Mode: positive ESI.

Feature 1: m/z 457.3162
{67.0546, 9} [C5H7+]
{69.0702, 3}
{79.0544, 4}
{81.0701, 73} [C6H9+]
{93.0700, 4} [C7H9+]
{95.0856, 100} [C7H11+]
{99.0805, 29} [C6H11O+]
{105.0699, 4} [C8H9+]
{107.0855, 6} [C8H11+]
{109.1012, 14} [C8H13+]
{113.0962, 3}
{121.1012, 4}
{123.0804, 85} [C8H11O+]
{123.1167, 16} [C9H15+]
{127.1118, 3}
{133.1011, 8}
{135.1169, 3}
{141.0910, 28} [C8H13O2+]
{147.1168, 2}
{151.1118, 7} [C10H15O+]
{159.1016, 8} [C8H15O3+]
{169.1223, 56} [C10H17O2+]
ID: Best formula C25H44O7 as [M+H]+; not identified further. Elutes at 7.0 min.

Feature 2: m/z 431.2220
{93.0699, 4} [C7H9+]
{105.0335, 81} [C7H5O+]
{107.0855, 7} [C8H11+]
{109.1012, 3}
{135.0441, 6} [C8H7O2+]
{135.1167, 6}
{189.0182, 4}
{213.0549, 3}
{231.0652, 38} [C13H11O4+]
{249.0757, 9}
{281.0808, 4}
{285.1120, 5} [C17H17O4+]
{291.1012, 3}
{297.1124, 6} [C18H17O4+]
{309.1121, 100} [C19H17O4+]
{335.1641, 3}
{349.1436, 9} [C22H21O4+ loss of C6H10]
{351.1591, 3}
{363.1591, 42} [C23H23O4+ loss of C5H8]
{375.1590, 6} [C24H23O4+ loss of C4H8]
{413.2112, 5} [C28H29O3+ loss of H2O]
{431.2216, 44} [C28H31O4+ (precursor)]
ID: The ion is C28H31O4+. Class: Benzene and substituted derivatives. Elutes at 7.0 min.

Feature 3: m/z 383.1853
{81.0701, 1}
{93.0698, 1}
{95.0857, 2}
{105.0335, 11} [C7H5O+]
{135.0803, 1}
{165.0182, 1}
{177.0182, 7} [C9H5O4+]
{191.0337, 1}
{195.0288, 21} [C9H7O5+]
{231.0654, 9} [C13H11O4+]
{243.0650, 2}
{249.0761, 8} [C13H13O5+]
{255.0652, 40} [C15H11O4+]
{267.0861, 1}
{269.0804, 1}
{309.1121, 14} [C19H17O4+ loss of C4H10O]
{327.1227, 100} [C19H19O5+ loss of C4H8]
{383.1819, 4} [C23H27O5+ (precursor)]
ID: The ion is C23H27O5+. Class: Benzene and substituted derivatives. Elutes at 7.0 min.

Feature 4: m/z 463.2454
{105.0337, 2}
{173.0210, 100} [C8H6NaO3+]
{309.1115, 1}
{313.2138, 70} [C19H30NaO2+]
{463.2453, 26} [C27H36NaO5+ (precursor)]
ID: The ion is C27H36NaO5+. Another ion of the same compound would help confirm this. Elutes at 7.1 min.

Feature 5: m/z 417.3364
{69.0702, 22} [C5H9+]
{71.0495, 20} [C4H7O+]
{81.0701, 75} [C6H9+]
{93.0699, 41} [C7H9+]
{95.0856, 100} [C7H11+]
{107.0856, 59} [C8H11+]
{109.1012, 100} [C8H13+]
{119.0855, 27} [C9H11+]
{121.1012, 57}
{123.1168, 49} [C9H15+]
{127.1117, 25} [C8H15O+]
{133.1012, 29}
{135.1168, 65}
{147.1169, 27} [C11H15+]
{149.1326, 63} [C11H17+]
{153.1275, 26}
{159.1170, 23} [C12H15+]
{161.1326, 22} [C12H17+]
{163.1482, 36} [C12H19+]
{191.1795, 20} [C14H23+]
{217.1955, 20} [C16H25+]
{399.3262, 35} [C27H43O2+ loss of H2O]
ID: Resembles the [M+H-H2O]+ spectrum of 24(S)-hydroxycholesterol (CC(C)C(O)CCC(C)C1CCC2C3CC=C4CC(O)CCC4(C)C3CCC12C, m/z 385.3465); the precursor differs by +O2. Ion formula C27H45O3+. Most simply two more oxygens, position undetermined. The formula is firmer than the structure. Elutes at 7.1 min.

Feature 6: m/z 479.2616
{67.0547, 1}
{81.0702, 3} [C6H9+]
{95.0854, 2} [C7H11+]
{107.0857, 1} [C8H11+]
{109.1011, 5} [C8H13+]
{123.1169, 6} [C9H15+]
{124.0537, 1}
{133.1012, 5}
{135.8336, 1}
{151.1118, 4} [C10H15O+]
{163.0733, 1}
{167.0949, 1}
{169.1221, 5} [C10H17O2+]
{191.1043, 22} [C10H16NaO2+]
{213.1295, 1}
{238.2879, 1}
{251.1254, 6} [C12H20NaO4+]
{311.1465, 21} [C14H24NaO6+]
{359.2181, 3}
{403.0042, 1}
{419.2404, 31} [C22H36NaO6+ loss of C2H4O2]
{479.2615, 100} [C24H40NaO8+ (precursor)]
ID: Likely formula C24H40O8 ([M+Na]+, ion C24H40NaO8+). Elutes at 7.1 min.

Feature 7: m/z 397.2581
{67.0546, 19} [C5H7+]
{69.0702, 13} [C5H9+]
{81.0701, 55} [C6H9+]
{93.0699, 11} [C7H9+]
{95.0856, 22} [C7H11+]
{105.0336, 13} [C7H5O+]
{105.0700, 11} [C8H9+]
{107.0856, 25} [C8H11+]
{109.1012, 57} [C8H13+]
{121.1011, 15}
{123.1168, 100} [C9H15+]
{133.1011, 40}
{135.1168, 15}
{149.1326, 21} [C11H17+]
{151.1118, 29} [C10H15O+]
{153.0547, 24} [C8H9O3+]
{161.1327, 19} [C12H17+]
{169.1225, 54} [C10H17O2+]
{175.1481, 17} [C13H19+]
{189.1639, 11} [C14H21+]
{217.0863, 22} [C13H13O3+]
{341.2115, 12}
ID: The ion is C22H37O6+. Elutes at 7.1 min.

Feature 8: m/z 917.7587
{95.0856, 25} [C7H11+]
{107.0858, 17} [C8H11+]
{109.1013, 21} [C8H13+]
{119.0852, 12} [C9H11+]
{121.1013, 30}
{123.1167, 21} [C9H15+]
{133.1010, 13}
{135.1168, 22}
{147.1169, 13} [C11H15+]
{149.1325, 15} [C11H17+]
{161.1325, 12} [C12H17+]
{163.1479, 11} [C12H19+]
{175.1481, 25} [C13H19+]
{177.1635, 12} [C13H21+]
{187.1482, 13} [C14H19+]
{189.1635, 15} [C14H21+]
{193.1582, 17} [C13H21O+]
{201.1637, 18} [C15H21+]
{229.1953, 22} [C17H25+]
{269.2266, 22} [C20H29+]
{405.3513, 62} [C30H45+]
{423.3624, 100} [C30H47O+]
ID: The ion is C60H101O6+. Elutes at 7.2 min.
Possible structures for C30H50O3 [2M+H]+ (probability): Rubiarbonol B, CC(C)C1CC(O)C2C1(C)CCC1(C)C3C(=CCC21C)C1(C)CCC(O)C(C)(C)C1CC3O (8%); Lycoclavanol, CC12CCC3C(C)(CO)C(O)CCC3(C)C1CCC1C(=CCC3C(C)(C)C(O)CCC13C)C2 (5%); other (87%)

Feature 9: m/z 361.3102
{81.0701, 34} [C6H9+]
{95.0855, 74} [C7H11+]
{107.0855, 37} [C8H11+]
{109.1012, 100} [C8H13+]
{121.1012, 54}
{123.1168, 42} [C9H15+]
{127.1117, 61} [C8H15O+]
{133.1011, 25}
{135.1167, 41}
{147.1169, 26} [C11H15+]
{149.1325, 64} [C11H17+]
{161.1324, 25} [C12H17+]
{163.1481, 57} [C12H19+]
{175.1481, 45} [C13H19+]
{177.1637, 44} [C13H21+]
{189.1637, 40} [C14H21+]
{203.1795, 35} [C15H23+]
{215.1795, 35} [C16H23+]
{231.2108, 52} [C17H27+]
{325.2889, 64} [C24H37+ loss of 2 H2O]
{343.2995, 58} [C24H39O+ loss of H2O]
{361.3102, 59} [C24H41O2+ (precursor)]
ID: The ion is C24H41O2+. Elutes at 7.2 min.

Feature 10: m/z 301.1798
{81.0700, 12} [C6H9+]
{93.0700, 6} [C7H9+]
{95.0855, 9} [C7H11+]
{105.0699, 8} [C8H9+]
{107.0855, 7} [C8H11+]
{109.1011, 3} [C8H13+]
{119.0855, 6} [C9H11+]
{121.1012, 5}
{123.1167, 4} [C9H15+]
{133.1011, 3}
{135.1168, 6}
{147.1168, 8} [C11H15+]
{149.1325, 11} [C11H17+]
{153.0546, 100} [C8H9O3+]
{161.1324, 12} [C12H17+]
{167.0701, 6} [C9H11O3+]
{177.0547, 5} [C10H9O3+]
{191.0702, 10} [C11H11O3+]
{193.0858, 20} [C11H13O3+]
{219.1015, 6} [C13H15O3+ loss of C6H10]
{231.1016, 8} [C14H15O3+ loss of C5H10]
{301.1803, 18} [C19H25O3+ (precursor)]
ID: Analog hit: Boldenone | CC12C=CC(=O)C=C1CCC1C2CCC2(C)C(O)CCC12 | [M+H-H2O]+ | delta +31.9898 | +O2. That gives C19H25O3+. Reads as two more oxygens. The scaffold is a hypothesis. Elutes at 7.2 min.

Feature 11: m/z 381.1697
{83.0493, 16} [C5H7O+]
{93.0699, 3}
{95.0491, 3}
{95.0856, 3}
{105.0335, 100} [C7H5O+]
{161.1323, 3}
{169.0132, 4} [C7H5O5+]
{179.0703, 5} [C10H11O3+]
{187.0388, 4}
{213.0546, 3}
{223.0234, 9}
{229.0499, 3}
{241.0495, 14} [C14H9O4+]
{243.0650, 5} [C14H11O4+]
{247.0603, 5} [C13H11O5+]
{265.0704, 6}
{267.0652, 8} [C16H11O4+]
{269.0443, 15} [C15H9O5+]
{283.0606, 3}
{283.0965, 13} [C17H15O4+ loss of C6H10O]
{325.1070, 86} [C19H17O5+ loss of C4H8]
{381.1698, 12} [C23H25O5+ (precursor)]
ID: The ion is C23H25O5+. Class: Benzene and substituted derivatives. Elutes at 7.2 min.

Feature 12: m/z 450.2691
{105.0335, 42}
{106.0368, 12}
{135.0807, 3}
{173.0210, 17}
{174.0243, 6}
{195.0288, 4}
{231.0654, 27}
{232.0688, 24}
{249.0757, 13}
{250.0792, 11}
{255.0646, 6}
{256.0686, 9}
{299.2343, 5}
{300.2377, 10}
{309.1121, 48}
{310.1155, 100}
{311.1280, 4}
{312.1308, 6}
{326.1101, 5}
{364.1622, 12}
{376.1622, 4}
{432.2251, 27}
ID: Unassigned. Elutes at 7.2 min.

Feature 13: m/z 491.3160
{55.0548, 11} [C4H7+]
{69.0702, 17} [C5H9+]
{83.0494, 3}
{83.0857, 21} [C6H11+]
{95.0493, 3}
{95.0856, 5} [C7H11+]
{105.0336, 100} [C7H5O+]
{105.0699, 4}
{119.0856, 3}
{131.0855, 4} [C10H11+]
{133.1012, 3}
{135.1170, 4}
{145.1014, 3}
{147.0441, 18} [C9H7O2+]
{159.1168, 3}
{161.0961, 9} [C11H13O+]
{187.1118, 9} [C13H15O+]
{223.1118, 12} [C16H15O+]
{345.2217, 4}
{347.2001, 3}
{363.2317, 5} [C25H31O2+]
{473.3053, 3}
ID: Ion formula probably C32H43O4+. Elutes at 7.3 min.

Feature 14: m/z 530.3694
{67.0546, 23} [C5H7+]
{71.0495, 23} [C4H7O+]
{81.0701, 23} [C6H9+]
{89.0234, 23} [C3H5O3+]
{95.0492, 100} [C6H7O+]
{95.0854, 26} [C7H11+]
{107.0854, 12} [C8H11+]
{109.1012, 14} [C8H13+]
{113.0598, 90} [C6H9O2+]
{121.1012, 17}
{125.0963, 23} [C8H13O+]
{131.0704, 40} [C6H11O3+]
{141.0910, 14} [C8H13O2+]
{143.1066, 18} [C8H15O2+]
{163.1482, 57} [C12H19+]
{187.1483, 27} [C14H19+]
{205.1588, 27} [C14H21O+]
{223.1693, 30} [C14H23O2+]
{241.1798, 18} [C14H25O3+]
{335.2223, 13}
{353.2325, 16} [C20H33O5+]
{495.3304, 20} [C28H47O7+ loss of H2O + NH3]
ID: Likely formula C28H48O8 ([M+NH4]+, ion C28H52NO8+). Elutes at 7.3 min.

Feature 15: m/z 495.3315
{55.0183, 3}
{55.0547, 4}
{67.0546, 24} [C5H7+]
{71.0495, 19} [C4H7O+]
{79.0544, 4}
{81.0701, 13} [C6H9+]
{93.0699, 6} [C7H9+]
{95.0492, 100} [C6H7O+]
{95.0856, 14} [C7H11+]
{97.1012, 3}
{107.0856, 6} [C8H11+]
{109.1012, 5} [C8H13+]
{113.0597, 54} [C6H9O2+]
{121.1012, 8}
{123.0804, 5} [C8H11O+]
{125.0962, 9} [C8H13O+]
{145.1012, 3}
{163.1482, 15} [C12H19+]
{187.1482, 8} [C14H19+]
{205.1588, 7} [C14H21O+]
{223.1691, 6} [C14H23O2+]
{317.2110, 3}
ID: The ion is C28H47O7+. Elutes at 7.3 min.

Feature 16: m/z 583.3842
{67.0546, 5} [C5H7+]
{69.0702, 2}
{81.0700, 19} [C6H9+]
{93.0698, 3}
{95.0856, 71} [C7H11+]
{99.0805, 9} [C6H11O+]
{107.0855, 2}
{109.1012, 4} [C8H13+]
{123.0804, 39} [C8H11O+]
{123.1168, 7} [C9H15+]
{133.1012, 4}
{141.0910, 100} [C8H13O2+]
{151.1116, 3}
{159.1016, 4}
{169.1223, 5} [C10H17O2+]
{189.1635, 7} [C14H21+]
{201.1118, 2}
{207.1744, 4} [C14H23O+]
{225.1848, 5} [C14H25O2+]
{243.1958, 3}
{281.1754, 2}
{583.3766, 3}
ID: The ion is C32H55O9+. Elutes at 7.4 min.

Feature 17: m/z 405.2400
{69.0702, 5} [C5H9+]
{81.0701, 7} [C6H9+]
{95.0856, 13} [C7H11+]
{107.0855, 7} [C8H11+]
{109.1012, 10} [C8H13+]
{119.0854, 7} [C9H11+]
{121.1012, 9}
{123.1169, 8} [C9H15+]
{133.1012, 6}
{135.1167, 7}
{145.1011, 8} [C11H13+]
{147.1168, 6} [C11H15+]
{149.1326, 6} [C11H17+]
{159.1167, 7} [C12H15+]
{173.1327, 6} [C13H17+]
{175.1479, 5} [C13H19+]
{187.1483, 7} [C14H19+]
{189.1638, 8} [C14H21+]
{191.1797, 6} [C14H23+]
{201.1639, 8} [C15H21+]
{215.1797, 5} [C16H23+]
{405.2397, 100} [C25H34NaO3+ (precursor)]
ID: The ion is C25H34NaO3+. Another ion of the same compound would help confirm this. Elutes at 7.4 min.

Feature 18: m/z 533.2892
{69.0702, 42} [C5H9+]
{81.0701, 40} [C6H9+]
{95.0856, 45} [C7H11+]
{105.0336, 78} [C7H5O+]
{109.1014, 17} [C8H13+]
{123.1171, 19} [C9H15+]
{135.1168, 40}
{137.0235, 100} [C7H5O3+]
{137.1325, 25} [C10H17+]
{217.0864, 26} [C13H13O3+]
{231.0653, 60} [C13H11O4+]
{249.0765, 27} [C13H13O5+]
{309.1123, 27} [C19H17O4+]
{319.1527, 16}
{341.1022, 45} [C19H17O6+]
{341.2120, 21} [C22H29O3+]
{355.2636, 27} [C24H35O2+]
{373.2025, 16}
{379.1541, 22} [C23H23O5+]
{397.1629, 22}
{465.2276, 16} [C28H33O6+ loss of C5H8]
{533.2859, 19} [C33H41O6+ (precursor)]
ID: Ion formula probably C33H41O6+. Class: Prenol lipids. Elutes at 7.4 min.

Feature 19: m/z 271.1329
{81.0700, 3} [C6H9+]
{95.0856, 6} [C7H11+]
{105.0700, 4} [C8H9+]
{109.0648, 3} [C7H9O+]
{119.0856, 5} [C9H11+]
{133.1013, 4}
{145.1012, 3} [C11H13+]
{147.1169, 5} [C11H15+]
{159.1175, 3} [C12H15+]
{173.1332, 4} [C13H17+ loss of C4H2O3]
{185.1325, 4} [C14H17+ loss of C3H2O3]
{187.0752, 4} [C12H11O2+ loss of C5H8O]
{191.0706, 3} [C11H11O3+ loss of C6H8]
{201.0908, 3} [C13H13O2+ loss of C4H6O]
{211.1119, 5} [C15H15O+ loss of C2H4O2]
{215.1431, 4} [C15H19O+ loss of C2O2]
{229.0867, 9} [C14H13O3+ loss of C3H6]
{229.1222, 16} [C15H17O2+ loss of C2H2O]
{243.1386, 4} [C16H19O2+ loss of CO]
{253.1224, 8} [C17H17O2+ loss of H2O]
{253.1950, 4}
{271.1329, 100} [C17H19O3+ (precursor)]
ID: The ion is C17H19O3+. Elutes at 7.5 min.

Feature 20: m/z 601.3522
{57.0704, 7} [C4H9+]
{69.0702, 18} [C5H9+]
{81.0701, 25} [C6H9+]
{91.0542, 8} [C7H7+]
{93.0699, 27} [C7H9+]
{95.0856, 26} [C7H11+]
{107.0855, 71} [C8H11+]
{109.1012, 11} [C8H13+]
{123.1169, 15} [C9H15+]
{135.1168, 63}
{137.0234, 100} [C7H5O3+]
{137.1325, 15} [C10H17+]
{195.0288, 27} [C9H7O5+]
{233.0808, 14}
{249.0756, 8} [C13H13O5+]
{287.0551, 17} [C15H11O6+]
{287.2005, 15} [C19H27O2+]
{319.1542, 8}
{343.1179, 17} [C19H19O6+]
{373.2013, 8}
{411.1803, 22} [C24H27O6+]
{465.2278, 9} [C28H33O6+]
ID: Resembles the [M+H-H2O]+ spectrum of 30-epicambogin (CC(C)=CCC1CC23CC(CC=C(C)C)C(C)(C)C(CC=C(C)C)(C(=O)C(C(=O)c4ccc(O)c(O)c4)=C2OC1(C)C)C3=O, m/z 585.3575); the precursor differs by +O. That gives C38H49O6+. Reads as an extra oxygen (hydroxylated or oxidized form). The link is tentative. Elutes at 7.5 min.

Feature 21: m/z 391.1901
{57.0704, 1}
{69.0703, 4} [C5H9+]
{81.0700, 3}
{83.0856, 2}
{95.0856, 3}
{105.0336, 7} [C7H5O+]
{107.0853, 2}
{109.1013, 1}
{121.1013, 1}
{123.1165, 2}
{135.1167, 1}
{157.1009, 1}
{161.0236, 1}
{171.0805, 1}
{187.1477, 1}
{189.0182, 39}
{207.0289, 53}
{267.0652, 100} [C16H11O4+]
{335.1266, 1}
{391.1920, 2} [C25H27O4+ (precursor)]
ID: The ion is C25H27O4+. Elutes at 7.5 min.
Possible structures for C25H26O4 [M+H]+ (probability): 6-geranylchrysin, CC(C)=CCCC(C)=CCc1c(O)cc2oc(-c3ccccc3)cc(=O)c2c1O (12%); CC(C)=CCCC(C)=CCc1c(O)ccc2c(=O)c(-c3ccc(O)cc3)coc12 (12%); 8-geranylchrysin, CC(C)=CCCC(C)=CCc1c(O)cc(O)c2c(=O)cc(-c3ccccc3)oc12 (8%); other (68%)

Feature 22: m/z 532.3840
{69.0701, 6} [C5H9+]
{71.0494, 24} [C4H7O+]
{81.0700, 8} [C6H9+]
{83.0858, 8} [C6H11+]
{89.0234, 28} [C3H5O3+]
{95.0489, 10} [C6H7O+]
{95.0855, 16} [C7H11+]
{97.1011, 13} [C7H13+]
{105.0337, 8} [C7H5O+]
{107.0857, 8} [C8H11+]
{109.1012, 18} [C8H13+]
{113.0597, 67} [C6H9O2+]
{123.1170, 9} [C9H15+]
{125.0961, 40} [C8H13O+]
{131.0703, 100} [C6H11O3+]
{133.1012, 10}
{143.1065, 25} [C8H15O2+]
{165.1639, 22} [C12H21+]
{183.1742, 7} [C12H23O+]
{189.1635, 18} [C14H21+]
{207.1742, 17} [C14H23O+]
{255.1590, 26} [C14H23O4+]
ID: Likely formula C28H50O8 ([M+NH4]+, ion C28H54NO8+). Elutes at 7.7 min.

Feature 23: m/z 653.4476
{58.0656, 2}
{72.0811, 11} [C4H10N+]
{86.0965, 20} [C5H12N+]
{100.1121, 100} [C6H14N+]
{101.0596, 1}
{140.1430, 2}
{146.1176, 4} [C7H16NO2+]
{154.1226, 2}
{168.1381, 1}
{172.1329, 1}
{186.1492, 3}
{200.1643, 2}
{211.1441, 1}
{228.1596, 14} [C12H22NO3+]
{299.2329, 26} [C16H31N2O3+]
{327.2277, 17} [C17H31N2O4+]
{409.2699, 1}
{440.3102, 2}
{458.3214, 5} [C23H44N3O6+]
{625.4522, 4} [C33H61N4O7+ loss of CO]
ID: Likely formula C34H60N4O8 ([M+H]+, ion C34H61N4O8+). Class: Peptidomimetics. Elutes at 7.7 min.
Possible structures for C34H60N4O8 [M+H]+ (probability): CC(C)CC1NC(=O)C(C(C)C)NC(=O)C(C(C)C)OC(=O)C(CC(C)C)N(C)C(=O)C(C(C)C)NC(=O)C(CC(C)C)OC1=O (10%); Sporidesmolide II, CCC(C)C1N=C(O)C(C(C)C)OC(=O)C(CC(C)C)N(C)C(=O)C(C(C)C)N=C(O)C(C(C)C)OC(=O)C(CC(C)C)N=C1O (8%); other (82%)

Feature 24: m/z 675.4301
{100.1122, 3} [C6H14N+]
{150.0524, 32} [C6H9NNaO2+]
{154.0838, 9} [C6H13NNaO2+]
{168.0995, 6} [C7H15NNaO2+]
{222.1098, 11} [C10H17NNaO3+]
{236.1260, 46} [C11H19NNaO3+]
{263.1365, 13} [C12H20N2NaO3+]
{277.1512, 18} [C10H21N4O5+]
{308.9317, 3}
{335.1943, 15} [C16H28N2NaO4+]
{363.2269, 3} [C20H31N2O4+]
{367.2203, 3} [C17H32N2NaO5+]
{377.2043, 49}
{407.2156, 6} [C19H32N2NaO6+]
{430.2677, 6} [C22H37N3NaO4+]
{449.2602, 5} [C19H37N4O8+]
{463.2796, 5} [C25H39N2O6+]
{476.2728, 55} [C23H39N3NaO6+]
{540.8821, 3}
{562.3467, 4} [C28H49N3NaO7+]
{589.3563, 13} [C29H50N4NaO7+ loss of C5H10O]
{675.4304, 100} [C34H60N4NaO8+ (precursor)]
ID: Likely formula C34H60N4O8 ([M+Na]+, ion C34H60N4NaO8+). Class: Peptidomimetics. Another ion of the same compound would help confirm this. Elutes at 7.7 min.

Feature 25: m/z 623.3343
{201.0160, 9} [C9H6NaO4+]
{309.0369, 7} [C15H10NaO6+]
{337.0694, 12}
{349.1044, 18} [C19H18NaO5+]
{351.0834, 7} [C18H16NaO6+]
{363.0842, 17} [C19H16NaO6+]
{364.0922, 6}
{365.1002, 24} [C19H18NaO6+]
{403.1141, 24} [C22H20NaO6+]
{404.1230, 12} [C22H21NaO6+•]
{405.1302, 16} [C22H22NaO6+]
{419.1460, 20} [C23H24NaO6+]
{420.1542, 34} [C23H25NaO6+•]
{433.1620, 100} [C24H26NaO6+]
{445.1617, 7} [C25H26NaO6+]
{473.1930, 59} [C27H30NaO6+]
{488.2166, 94} [C28H33NaO6+•]
{501.2248, 6} [C29H34NaO6+]
{554.2640, 17} [C33H39NaO6+•]
{586.2536, 15}
{605.3224, 14} [C38H46NaO5+ loss of H2O]
{623.3320, 26} [C38H48NaO6+ (precursor)]
ID: Likely formula C38H48O6 ([M+Na]+, ion C38H48NaO6+). Elutes at 7.7 min.

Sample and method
Source given for the study: environmental samples
Acquired on: Q Exactive
Study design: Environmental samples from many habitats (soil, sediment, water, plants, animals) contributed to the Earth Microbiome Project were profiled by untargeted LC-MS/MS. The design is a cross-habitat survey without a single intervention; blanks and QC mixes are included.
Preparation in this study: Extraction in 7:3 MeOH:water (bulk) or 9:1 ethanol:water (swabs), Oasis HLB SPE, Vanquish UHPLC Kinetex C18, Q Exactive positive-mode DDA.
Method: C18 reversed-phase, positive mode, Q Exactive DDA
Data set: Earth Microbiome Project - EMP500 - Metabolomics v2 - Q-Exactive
